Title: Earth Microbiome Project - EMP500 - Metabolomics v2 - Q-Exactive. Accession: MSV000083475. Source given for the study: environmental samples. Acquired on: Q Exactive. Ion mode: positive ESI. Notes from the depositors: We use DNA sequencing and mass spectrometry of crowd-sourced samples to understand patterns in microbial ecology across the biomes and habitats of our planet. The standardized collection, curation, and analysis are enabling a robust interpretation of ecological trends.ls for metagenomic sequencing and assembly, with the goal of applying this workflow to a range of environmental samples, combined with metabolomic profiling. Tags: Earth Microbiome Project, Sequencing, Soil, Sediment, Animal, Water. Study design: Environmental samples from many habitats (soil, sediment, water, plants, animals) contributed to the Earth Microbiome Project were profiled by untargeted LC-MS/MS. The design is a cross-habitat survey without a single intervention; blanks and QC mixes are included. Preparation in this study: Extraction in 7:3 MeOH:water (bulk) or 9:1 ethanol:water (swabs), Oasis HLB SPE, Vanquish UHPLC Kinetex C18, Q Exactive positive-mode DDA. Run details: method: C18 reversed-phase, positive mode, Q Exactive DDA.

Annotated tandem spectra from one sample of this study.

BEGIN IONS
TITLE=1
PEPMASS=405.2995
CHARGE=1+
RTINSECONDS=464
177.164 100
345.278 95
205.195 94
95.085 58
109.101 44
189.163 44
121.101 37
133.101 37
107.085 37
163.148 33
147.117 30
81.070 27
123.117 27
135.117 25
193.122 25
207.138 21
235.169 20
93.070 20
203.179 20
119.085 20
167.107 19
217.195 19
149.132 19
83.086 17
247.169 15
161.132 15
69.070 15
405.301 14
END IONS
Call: Composition C25H41O4+; not identified further.
Fragment ions: 69.070 C5H9+; 81.070 C6H9+; 83.086 C6H11+; 93.070 C7H9+; 95.085 C7H11+; 107.085 C8H11+; 109.101 C8H13+; 119.085 C9H11+; 147.117 C11H15+; 149.132 C11H17+; 161.132 C12H17+; 163.148 C12H19+; 167.107 C10H15O2+; 177.164 C13H21+; 189.163 C14H21+; 193.122 C12H17O2+; 203.179 C15H23+; 205.195 C15H25+; 207.138 C13H19O2+; 217.195 C16H25+; 235.169 C15H23O2+; 247.169 C16H23O2+; 345.278 C23H37O2+; 405.301 C25H41O4+ (precursor)

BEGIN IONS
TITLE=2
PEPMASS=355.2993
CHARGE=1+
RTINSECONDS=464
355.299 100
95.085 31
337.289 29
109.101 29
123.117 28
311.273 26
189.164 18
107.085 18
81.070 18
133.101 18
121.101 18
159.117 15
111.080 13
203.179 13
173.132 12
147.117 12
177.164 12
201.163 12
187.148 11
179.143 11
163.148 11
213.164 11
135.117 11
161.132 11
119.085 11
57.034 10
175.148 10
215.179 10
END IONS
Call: Composition C25H39O+; not identified further.
Fragment ions: 57.034 C3H5O+; 81.070 C6H9+; 95.085 C7H11+; 107.085 C8H11+; 109.101 C8H13+; 111.080 C7H11O+; 119.085 C9H11+; 147.117 C11H15+; 159.117 C12H15+; 161.132 C12H17+; 163.148 C12H19+; 173.132 C13H17+; 175.148 C13H19+; 177.164 C13H21+; 179.143 C12H19O+; 187.148 C14H19+; 189.164 C14H21+; 201.163 C15H21+; 203.179 C15H23+; 213.164 C16H21+; 215.179 C16H23+; 311.273 C23H35+; 337.289 C25H37+; 355.299 C25H39O+ (precursor)

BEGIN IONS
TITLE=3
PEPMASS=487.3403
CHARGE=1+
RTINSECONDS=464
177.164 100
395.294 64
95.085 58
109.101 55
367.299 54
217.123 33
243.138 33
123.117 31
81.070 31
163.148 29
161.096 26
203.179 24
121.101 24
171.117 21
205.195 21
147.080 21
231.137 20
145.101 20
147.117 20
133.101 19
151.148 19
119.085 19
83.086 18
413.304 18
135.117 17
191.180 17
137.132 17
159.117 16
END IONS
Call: Likely formula C30H46O5 ([M+H]+, ion C30H47O5+).
Fragment ions: 81.070 C6H9+; 83.086 C6H11+; 95.085 C7H11+; 109.101 C8H13+; 119.085 C9H11+; 137.132 C10H17+; 145.101 C11H13+; 147.080 C10H11O+; 147.117 C11H15+; 151.148 C11H19+; 159.117 C12H15+; 161.096 C11H13O+; 163.148 C12H19+; 171.117 C13H15+; 177.164 C13H21+; 191.180 C14H23+; 203.179 C15H23+; 205.195 C15H25+; 217.123 C14H17O2+; 231.137 C15H19O2+; 243.138 C16H19O2+; 367.299 C26H39O+; 395.294 C27H39O2+; 413.304 C27H41O3+

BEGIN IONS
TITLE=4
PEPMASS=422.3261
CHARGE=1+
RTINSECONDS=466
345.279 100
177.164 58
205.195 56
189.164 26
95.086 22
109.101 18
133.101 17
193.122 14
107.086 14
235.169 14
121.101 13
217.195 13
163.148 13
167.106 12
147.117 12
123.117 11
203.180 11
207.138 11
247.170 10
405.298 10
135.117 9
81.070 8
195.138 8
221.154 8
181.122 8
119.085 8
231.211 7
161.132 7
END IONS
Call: Composition C25H44NO4+; not identified further.
Fragment ions: 81.070 C6H9+; 95.086 C7H11+; 107.086 C8H11+; 109.101 C8H13+; 119.085 C9H11+; 147.117 C11H15+; 161.132 C12H17+; 163.148 C12H19+; 167.106 C10H15O2+; 177.164 C13H21+; 181.122 C11H17O2+; 189.164 C14H21+; 193.122 C12H17O2+; 195.138 C12H19O2+; 203.180 C15H23+; 205.195 C15H25+; 207.138 C13H19O2+; 217.195 C16H25+; 221.154 C14H21O2+; 231.211 C17H27+; 235.169 C15H23O2+; 247.170 C16H23O2+; 345.279 C23H37O2+; 405.298 C25H41O4+

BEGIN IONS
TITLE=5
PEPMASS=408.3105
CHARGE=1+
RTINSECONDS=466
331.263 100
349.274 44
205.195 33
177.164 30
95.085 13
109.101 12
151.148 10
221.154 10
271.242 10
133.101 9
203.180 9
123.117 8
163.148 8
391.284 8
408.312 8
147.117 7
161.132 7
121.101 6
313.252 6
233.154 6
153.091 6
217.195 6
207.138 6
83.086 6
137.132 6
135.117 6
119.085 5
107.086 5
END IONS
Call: Likely formula C24H38O4 ([M+NH4]+, ion C24H42NO4+).
Fragment ions: 83.086 C6H11+; 95.085 C7H11+; 107.086 C8H11+; 109.101 C8H13+; 119.085 C9H11+; 137.132 C10H17+; 147.117 C11H15+; 151.148 C11H19+; 153.091 C9H13O2+; 161.132 C12H17+; 163.148 C12H19+; 177.164 C13H21+; 203.180 C15H23+; 205.195 C15H25+; 207.138 C13H19O2+; 217.195 C16H25+; 221.154 C14H21O2+; 233.154 C15H21O2+; 271.242 C20H31+; 313.252 C22H33O+; 331.263 C22H35O2+; 349.274 C22H37O3+; 391.284 C24H39O4+; 408.312 C24H42NO4+ (precursor)

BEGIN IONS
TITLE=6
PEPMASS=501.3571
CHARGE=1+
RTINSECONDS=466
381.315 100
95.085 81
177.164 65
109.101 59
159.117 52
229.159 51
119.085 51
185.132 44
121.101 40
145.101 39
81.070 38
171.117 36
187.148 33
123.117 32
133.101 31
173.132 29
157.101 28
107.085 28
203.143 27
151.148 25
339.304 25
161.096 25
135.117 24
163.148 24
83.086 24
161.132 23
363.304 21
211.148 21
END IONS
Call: Composition C31H49O5+; not identified further.
Fragment ions: 81.070 C6H9+; 83.086 C6H11+; 95.085 C7H11+; 107.085 C8H11+; 109.101 C8H13+; 119.085 C9H11+; 145.101 C11H13+; 151.148 C11H19+; 157.101 C12H13+; 159.117 C12H15+; 161.096 C11H13O+; 161.132 C12H17+; 163.148 C12H19+; 171.117 C13H15+; 173.132 C13H17+; 177.164 C13H21+; 185.132 C14H17+; 187.148 C14H19+; 203.143 C14H19O+; 211.148 C16H19+; 229.159 C16H21O+; 339.304 C25H39+; 363.304 C27H39+; 381.315 C27H41O+

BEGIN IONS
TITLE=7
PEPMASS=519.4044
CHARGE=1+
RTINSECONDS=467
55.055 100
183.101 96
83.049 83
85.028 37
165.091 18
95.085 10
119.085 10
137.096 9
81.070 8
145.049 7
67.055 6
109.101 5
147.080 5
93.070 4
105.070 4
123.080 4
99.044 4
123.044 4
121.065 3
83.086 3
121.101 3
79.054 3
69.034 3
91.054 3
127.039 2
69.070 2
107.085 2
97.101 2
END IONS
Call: Composition C32H55O5+; not identified further.
Fragment ions: 55.055 C4H7+; 67.055 C5H7+; 81.070 C6H9+; 83.049 C5H7O+; 85.028 C4H5O2+; 93.070 C7H9+; 95.085 C7H11+; 105.070 C8H9+; 109.101 C8H13+; 119.085 C9H11+; 123.080 C8H11O+; 137.096 C9H13O+; 145.049 C6H9O4+; 147.080 C10H11O+; 165.091 C10H13O2+; 183.101 C10H15O3+

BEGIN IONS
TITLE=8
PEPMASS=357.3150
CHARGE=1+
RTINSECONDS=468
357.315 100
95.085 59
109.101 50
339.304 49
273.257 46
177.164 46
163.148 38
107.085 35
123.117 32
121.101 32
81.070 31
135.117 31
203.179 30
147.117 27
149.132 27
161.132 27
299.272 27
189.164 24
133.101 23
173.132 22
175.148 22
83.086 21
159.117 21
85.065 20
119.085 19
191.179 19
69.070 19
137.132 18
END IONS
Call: Composition C25H41O+; not identified further.
Fragment ions: 69.070 C5H9+; 81.070 C6H9+; 83.086 C6H11+; 85.065 C5H9O+; 95.085 C7H11+; 107.085 C8H11+; 109.101 C8H13+; 119.085 C9H11+; 137.132 C10H17+; 147.117 C11H15+; 149.132 C11H17+; 159.117 C12H15+; 161.132 C12H17+; 163.148 C12H19+; 173.132 C13H17+; 175.148 C13H19+; 177.164 C13H21+; 189.164 C14H21+; 191.179 C14H23+; 203.179 C15H23+; 273.257 C20H33+; 299.272 C22H35+; 339.304 C25H39+; 357.315 C25H41O+ (precursor)

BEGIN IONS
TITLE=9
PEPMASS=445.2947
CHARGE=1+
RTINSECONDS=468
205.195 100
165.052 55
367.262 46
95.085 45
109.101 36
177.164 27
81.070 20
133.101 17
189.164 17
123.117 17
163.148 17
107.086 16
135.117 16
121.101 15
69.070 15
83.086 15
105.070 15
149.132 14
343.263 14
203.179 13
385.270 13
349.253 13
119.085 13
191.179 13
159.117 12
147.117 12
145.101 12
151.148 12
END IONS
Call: Composition C27H41O5+; not identified further.
Fragment ions: 69.070 C5H9+; 81.070 C6H9+; 83.086 C6H11+; 95.085 C7H11+; 105.070 C8H9+; 107.086 C8H11+; 109.101 C8H13+; 119.085 C9H11+; 145.101 C11H13+; 147.117 C11H15+; 149.132 C11H17+; 151.148 C11H19+; 159.117 C12H15+; 163.148 C12H19+; 177.164 C13H21+; 189.164 C14H21+; 191.179 C14H23+; 203.179 C15H23+; 205.195 C15H25+; 343.263 C23H35O2+; 349.253 C25H33O+; 367.262 C25H35O2+

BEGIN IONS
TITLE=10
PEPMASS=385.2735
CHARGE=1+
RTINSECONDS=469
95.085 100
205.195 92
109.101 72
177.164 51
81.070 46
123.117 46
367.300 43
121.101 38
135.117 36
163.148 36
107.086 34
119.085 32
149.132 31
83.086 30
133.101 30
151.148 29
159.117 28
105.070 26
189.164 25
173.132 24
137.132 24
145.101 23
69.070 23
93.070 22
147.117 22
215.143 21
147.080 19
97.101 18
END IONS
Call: Composition C25H37O3+; not identified further.
Fragment ions: 69.070 C5H9+; 81.070 C6H9+; 83.086 C6H11+; 93.070 C7H9+; 95.085 C7H11+; 97.101 C7H13+; 105.070 C8H9+; 107.086 C8H11+; 109.101 C8H13+; 119.085 C9H11+; 137.132 C10H17+; 145.101 C11H13+; 147.080 C10H11O+; 147.117 C11H15+; 149.132 C11H17+; 151.148 C11H19+; 159.117 C12H15+; 163.148 C12H19+; 173.132 C13H17+; 177.164 C13H21+; 189.164 C14H21+; 205.195 C15H25+; 215.143 C15H19O+

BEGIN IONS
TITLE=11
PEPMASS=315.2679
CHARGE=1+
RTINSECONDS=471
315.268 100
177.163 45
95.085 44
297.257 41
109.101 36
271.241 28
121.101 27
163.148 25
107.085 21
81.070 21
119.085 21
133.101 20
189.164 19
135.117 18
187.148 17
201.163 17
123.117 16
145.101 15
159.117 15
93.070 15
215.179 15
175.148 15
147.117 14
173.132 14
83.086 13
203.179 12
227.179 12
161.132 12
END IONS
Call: Composition C22H35O+; not identified further. Class: Steroids and steroid derivatives.
Fragment ions: 81.070 C6H9+; 83.086 C6H11+; 93.070 C7H9+; 95.085 C7H11+; 107.085 C8H11+; 109.101 C8H13+; 119.085 C9H11+; 145.101 C11H13+; 147.117 C11H15+; 159.117 C12H15+; 161.132 C12H17+; 163.148 C12H19+; 173.132 C13H17+; 175.148 C13H19+; 177.163 C13H21+; 187.148 C14H19+; 189.164 C14H21+; 201.163 C15H21+; 203.179 C15H23+; 215.179 C16H23+; 227.179 C17H23+; 271.241 C20H31+; 297.257 C22H33+; 315.268 C22H35O+ (precursor)
Structure candidates, most likely first: 22% Ganaxolone, CC(=O)C1CCC2C3CCC4CC(C)(O)CCC4(C)C3CCC12C as [M+H-H2O]+; 19% CC(=O)C1CCC2C3CC=C4CC(C)CCC4(C)C3CCC12C as [M+H]+; 7% CC(=O)C1CCC2C1(C)CCC1C3(C)CCC(O)CC3CCC12C as [M+H-H2O]+; 7% CC=C1CCC2C3CCC4CC(C)(O)CCC4(C)C3CC(O)C12C as [M+H-H2O]+; 7% CC(CO)C1CCC2C3CC=C4CC(O)CCC4(C)C3CCC12C as [M+H-H2O]+; 38% other

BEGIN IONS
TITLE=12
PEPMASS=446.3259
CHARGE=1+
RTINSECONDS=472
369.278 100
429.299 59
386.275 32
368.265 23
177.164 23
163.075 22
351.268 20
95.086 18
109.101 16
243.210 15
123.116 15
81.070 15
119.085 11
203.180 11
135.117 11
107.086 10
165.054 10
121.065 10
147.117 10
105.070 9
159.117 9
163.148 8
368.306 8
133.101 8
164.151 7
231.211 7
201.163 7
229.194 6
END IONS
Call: Likely formula C27H40O4 ([M+NH4]+, ion C27H44NO4+).
Fragment ions: 81.070 C6H9+; 95.086 C7H11+; 105.070 C8H9+; 107.086 C8H11+; 109.101 C8H13+; 119.085 C9H11+; 121.065 C8H9O+; 147.117 C11H15+; 159.117 C12H15+; 163.075 C10H11O2+; 163.148 C12H19+; 165.054 C9H9O3+; 177.164 C13H21+; 201.163 C15H21+; 203.180 C15H23+; 229.194 C17H25+; 231.211 C17H27+; 243.210 C18H27+; 351.268 C25H35O+; 369.278 C25H37O2+; 429.299 C27H41O4+
Structure candidates for C27H40O4 [M+NH4]+, most likely first: 13% CC(=O)OC1CC2C3(C)CCCC(C)(C)C3CCC2(C)C2CC=C(C=O)C(C=O)C12C; 87% other

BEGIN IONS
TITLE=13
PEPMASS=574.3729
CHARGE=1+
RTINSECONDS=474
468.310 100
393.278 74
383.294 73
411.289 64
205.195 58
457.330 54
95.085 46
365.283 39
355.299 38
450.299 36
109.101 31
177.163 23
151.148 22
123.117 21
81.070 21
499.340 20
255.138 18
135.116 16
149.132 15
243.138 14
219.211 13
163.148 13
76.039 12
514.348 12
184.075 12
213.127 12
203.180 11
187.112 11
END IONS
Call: Likely formula C33H51NO7 ([M+H]+, ion C33H52NO7+).
Fragment ions: 76.039 C2H6NO2+; 81.070 C6H9+; 95.085 C7H11+; 109.101 C8H13+; 149.132 C11H17+; 151.148 C11H19+; 163.148 C12H19+; 177.163 C13H21+; 184.075 C12H10NO+; 187.112 C13H15O+; 203.180 C15H23+; 205.195 C15H25+; 213.127 C15H17O+; 219.211 C16H27+; 243.138 C16H19O2+; 255.138 C17H19O2+; 355.299 C25H39O+; 365.283 C26H37O+; 383.294 C26H39O2+; 393.278 C27H37O2+; 411.289 C27H39O3+; 457.330 C29H45O4+; 468.310 C29H42NO4+; 499.340 C31H47O5+

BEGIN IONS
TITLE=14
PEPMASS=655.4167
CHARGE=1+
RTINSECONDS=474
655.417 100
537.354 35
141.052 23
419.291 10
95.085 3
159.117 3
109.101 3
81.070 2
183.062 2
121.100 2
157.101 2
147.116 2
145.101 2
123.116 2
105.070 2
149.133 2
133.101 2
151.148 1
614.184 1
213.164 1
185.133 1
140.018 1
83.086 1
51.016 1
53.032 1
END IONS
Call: Likely formula C37H60O8 ([M+Na]+, ion C37H60NaO8+).
Fragment ions: 81.070 C6H9+; 95.085 C7H11+; 105.070 C8H9+; 109.101 C8H13+; 141.052 C5H10NaO3+; 145.101 C11H13+; 147.116 C11H15+; 149.133 C11H17+; 151.148 C11H19+; 157.101 C12H13+; 159.117 C12H15+; 183.062 C7H12NaO4+; 419.291 C27H40NaO2+; 537.354 C32H50NaO5+; 655.417 C37H60NaO8+ (precursor)

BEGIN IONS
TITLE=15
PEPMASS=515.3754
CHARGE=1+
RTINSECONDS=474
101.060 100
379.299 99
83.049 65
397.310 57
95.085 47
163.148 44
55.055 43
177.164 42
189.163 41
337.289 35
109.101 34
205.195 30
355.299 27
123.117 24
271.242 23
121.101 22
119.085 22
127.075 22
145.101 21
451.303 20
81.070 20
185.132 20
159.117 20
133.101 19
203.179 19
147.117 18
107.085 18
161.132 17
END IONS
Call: Composition C32H51O5+; not identified further.
Fragment ions: 55.055 C4H7+; 81.070 C6H9+; 83.049 C5H7O+; 95.085 C7H11+; 101.060 C5H9O2+; 107.085 C8H11+; 109.101 C8H13+; 119.085 C9H11+; 127.075 C7H11O2+; 145.101 C11H13+; 147.117 C11H15+; 159.117 C12H15+; 161.132 C12H17+; 163.148 C12H19+; 177.164 C13H21+; 185.132 C14H17+; 189.163 C14H21+; 203.179 C15H23+; 205.195 C15H25+; 271.242 C20H31+; 337.289 C25H37+; 355.299 C25H39O+; 379.299 C27H39O+; 397.310 C27H41O2+

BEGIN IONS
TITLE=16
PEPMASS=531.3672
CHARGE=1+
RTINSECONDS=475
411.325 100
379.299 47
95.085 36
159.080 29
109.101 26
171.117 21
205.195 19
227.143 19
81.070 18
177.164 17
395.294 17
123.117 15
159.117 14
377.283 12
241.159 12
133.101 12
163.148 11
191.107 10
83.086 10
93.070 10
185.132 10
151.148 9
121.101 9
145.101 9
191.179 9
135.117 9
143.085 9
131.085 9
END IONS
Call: Composition C32H51O6+; not identified further.
Fragment ions: 81.070 C6H9+; 83.086 C6H11+; 93.070 C7H9+; 95.085 C7H11+; 109.101 C8H13+; 131.085 C10H11+; 143.085 C11H11+; 145.101 C11H13+; 151.148 C11H19+; 159.080 C11H11O+; 159.117 C12H15+; 163.148 C12H19+; 171.117 C13H15+; 177.164 C13H21+; 185.132 C14H17+; 191.107 C12H15O2+; 191.179 C14H23+; 205.195 C15H25+; 227.143 C16H19O+; 241.159 C17H21O+; 379.299 C27H39O+; 395.294 C27H39O2+; 411.325 C28H43O2+

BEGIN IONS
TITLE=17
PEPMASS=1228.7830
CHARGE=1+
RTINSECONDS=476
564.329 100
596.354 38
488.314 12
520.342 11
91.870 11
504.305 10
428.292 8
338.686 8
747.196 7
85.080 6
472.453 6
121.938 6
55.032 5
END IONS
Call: No confident match or formula.

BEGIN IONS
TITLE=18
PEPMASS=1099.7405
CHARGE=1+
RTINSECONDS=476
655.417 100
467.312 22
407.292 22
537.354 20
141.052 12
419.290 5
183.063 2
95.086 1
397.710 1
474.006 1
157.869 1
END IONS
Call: No annotation.

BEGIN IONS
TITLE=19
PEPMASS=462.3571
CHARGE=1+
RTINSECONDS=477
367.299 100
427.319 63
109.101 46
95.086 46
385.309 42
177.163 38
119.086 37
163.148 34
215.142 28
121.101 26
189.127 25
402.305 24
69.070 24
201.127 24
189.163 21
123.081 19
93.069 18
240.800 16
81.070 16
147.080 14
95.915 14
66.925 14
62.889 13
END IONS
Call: Composition C28H48NO4+; not identified further.
Fragment ions: 69.070 C5H9+; 81.070 C6H9+; 93.069 C7H9+; 95.086 C7H11+; 109.101 C8H13+; 119.086 C9H11+; 123.081 C8H11O+; 147.080 C10H11O+; 163.148 C12H19+; 177.163 C13H21+; 189.127 C13H17O+; 189.163 C14H21+; 201.127 C14H17O+; 215.142 C15H19O+; 367.299 C26H39O+; 385.309 C26H41O2+; 427.319 C28H43O3+

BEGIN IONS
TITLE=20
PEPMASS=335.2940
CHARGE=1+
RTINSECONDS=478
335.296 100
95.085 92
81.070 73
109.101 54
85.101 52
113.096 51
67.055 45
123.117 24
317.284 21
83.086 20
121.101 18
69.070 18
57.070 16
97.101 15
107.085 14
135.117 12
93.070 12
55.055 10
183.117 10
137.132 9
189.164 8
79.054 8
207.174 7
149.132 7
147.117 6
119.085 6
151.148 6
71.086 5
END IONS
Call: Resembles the [M+H-H2O]+ spectrum of FA 20:2;O (m/z 307.2632); the precursor differs by +C2H4. 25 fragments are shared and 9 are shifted. Ion formula C22H39O2+. Most simply C2H4 more (chain two carbons longer, or two methyls), position undetermined. The link is tentative.
Fragment ions: 55.055 C4H7+; 57.070 C4H9+; 67.055 C5H7+; 69.070 C5H9+; 71.086 C5H11+; 79.054 C6H7+; 81.070 C6H9+; 83.086 C6H11+; 85.101 C6H13+; 93.070 C7H9+; 95.085 C7H11+; 97.101 C7H13+; 107.085 C8H11+; 109.101 C8H13+; 113.096 C7H13O+; 119.085 C9H11+; 137.132 C10H17+; 147.117 C11H15+; 149.132 C11H17+; 151.148 C11H19+; 189.164 C14H21+; 207.174 C14H23O+; 317.284 C22H37O+; 335.296 C22H39O2+ (precursor)
